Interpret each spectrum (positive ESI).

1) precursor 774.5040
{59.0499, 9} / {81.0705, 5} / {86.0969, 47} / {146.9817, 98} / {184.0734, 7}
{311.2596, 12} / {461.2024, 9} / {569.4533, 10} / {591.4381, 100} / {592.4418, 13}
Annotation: Likely formula C42H74NO8P ([M+Na]+, ion C42H74NNaO8P+). Likely class: Glycerophospholipids. Elutes at 3077 s.
Assigned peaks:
  311.2596 = C19H35O3+
  146.9817 = C2H5NaO4P+
  86.0969 = C5H12N+
  81.0705 = C6H9+
  59.0499 = C3H7O+

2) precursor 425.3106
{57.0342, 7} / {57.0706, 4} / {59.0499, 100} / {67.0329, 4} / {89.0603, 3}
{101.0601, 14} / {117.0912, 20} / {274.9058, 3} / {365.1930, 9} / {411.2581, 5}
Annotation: [M+H]+ of C21H44O8: PPG (7), CC(O)COC(C)COC(C)COC(C)COC(C)COC(C)COC(C)CO, or an isomer much like it. Elutes at 3080 s.
Assigned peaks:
  117.0912 = C6H13O2+
  101.0601 = C5H9O2+
  59.0499 = C3H7O+
  57.0342 = C3H5O+
Possible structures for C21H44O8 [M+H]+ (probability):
  PPG (7), CC(O)COC(C)COC(C)COC(C)COC(C)COC(C)COC(C)CO, p=48%
  not listed, p=52%

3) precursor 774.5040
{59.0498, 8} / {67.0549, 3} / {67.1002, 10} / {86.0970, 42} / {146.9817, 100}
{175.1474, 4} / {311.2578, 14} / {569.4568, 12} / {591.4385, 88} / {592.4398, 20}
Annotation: Likely formula C42H74NO8P ([M+Na]+, ion C42H74NNaO8P+). Likely class: Glycerophospholipids. Elutes at 3082 s.
Assigned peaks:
  311.2578 = C19H35O3+
  146.9817 = C2H5NaO4P+
  86.0970 = C5H12N+
  59.0498 = C3H7O+

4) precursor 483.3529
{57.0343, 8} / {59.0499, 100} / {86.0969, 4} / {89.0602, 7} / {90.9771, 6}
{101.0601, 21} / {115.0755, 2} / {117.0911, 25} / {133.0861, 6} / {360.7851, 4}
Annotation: [M+H]+ of C24H50O9: PPG (8), CC(O)COC(C)COC(C)COC(C)COC(C)COC(C)COC(C)COC(C)CO, or an isomer much like it. Elutes at 3084 s.
Assigned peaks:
  133.0861 = C6H13O3+
  117.0911 = C6H13O2+
  101.0601 = C5H9O2+
  89.0602 = C4H9O2+
  59.0499 = C3H7O+
  57.0343 = C3H5O+
Possible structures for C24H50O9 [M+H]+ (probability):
  PPG (8), CC(O)COC(C)COC(C)COC(C)COC(C)COC(C)COC(C)COC(C)CO, p=43%
  not listed, p=57%

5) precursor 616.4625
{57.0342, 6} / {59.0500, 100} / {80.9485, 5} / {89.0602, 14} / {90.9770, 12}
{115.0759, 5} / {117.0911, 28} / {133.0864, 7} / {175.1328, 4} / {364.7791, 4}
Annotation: [M+NH4]+ of C30H62O11: PPG (10), CC(O)COC(C)COC(C)COC(C)COC(C)COC(C)COC(C)COC(C)COC(C)COC(C)CO, or an isomer much like it. Likely class: Organooxygen compounds. Elutes at 3085 s.
Assigned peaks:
  175.1328 = C9H19O3+
  133.0864 = C6H13O3+
  117.0911 = C6H13O2+
  115.0759 = C6H11O2+
  89.0602 = C4H9O2+
  59.0500 = C3H7O+
  57.0342 = C3H5O+
Possible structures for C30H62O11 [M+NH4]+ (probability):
  PPG (10), CC(O)COC(C)COC(C)COC(C)COC(C)COC(C)COC(C)COC(C)COC(C)COC(C)CO, p=29%
  not listed, p=71%

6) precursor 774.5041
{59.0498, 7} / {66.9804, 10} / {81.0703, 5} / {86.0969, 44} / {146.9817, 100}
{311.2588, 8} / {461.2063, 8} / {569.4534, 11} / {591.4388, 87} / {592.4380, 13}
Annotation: Likely formula C42H74NO8P ([M+Na]+, ion C42H74NNaO8P+). Likely class: Glycerophospholipids. Elutes at 3088 s.
Assigned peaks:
  461.2063 = C23H35NaO6P+
  311.2588 = C19H35O3+
  146.9817 = C2H5NaO4P+
  86.0969 = C5H12N+
  81.0703 = C6H9+
  59.0498 = C3H7O+

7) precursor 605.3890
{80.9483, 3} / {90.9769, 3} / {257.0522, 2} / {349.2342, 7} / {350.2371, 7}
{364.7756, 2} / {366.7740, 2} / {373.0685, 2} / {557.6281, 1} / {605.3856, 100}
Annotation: Unknown. Elutes at 3089 s.

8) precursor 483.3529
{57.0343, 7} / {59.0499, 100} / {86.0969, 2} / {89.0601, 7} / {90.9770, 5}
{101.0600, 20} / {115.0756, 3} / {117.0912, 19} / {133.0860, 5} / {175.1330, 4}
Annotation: [M+H]+ of C24H50O9: PPG (8), CC(O)COC(C)COC(C)COC(C)COC(C)COC(C)COC(C)COC(C)CO, or an isomer much like it. Likely class: Organooxygen compounds. Elutes at 3091 s.
Assigned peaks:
  133.0860 = C6H13O3+
  117.0912 = C6H13O2+
  101.0600 = C5H9O2+
  89.0601 = C4H9O2+
  59.0499 = C3H7O+
  57.0343 = C3H5O+
Possible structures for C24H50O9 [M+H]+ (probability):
  PPG (8), CC(O)COC(C)COC(C)COC(C)COC(C)COC(C)COC(C)COC(C)CO, p=44%
  not listed, p=56%

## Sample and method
Species: Bathymodiolus brooksi
MS platform: Q Exactive
Preparation in this study: Gill tissue extracted for lipids and secondary metabolites; LC-MS/MS on a Q Exactive.
Material: gill tissue
Dataset: Bathymodiolus comp
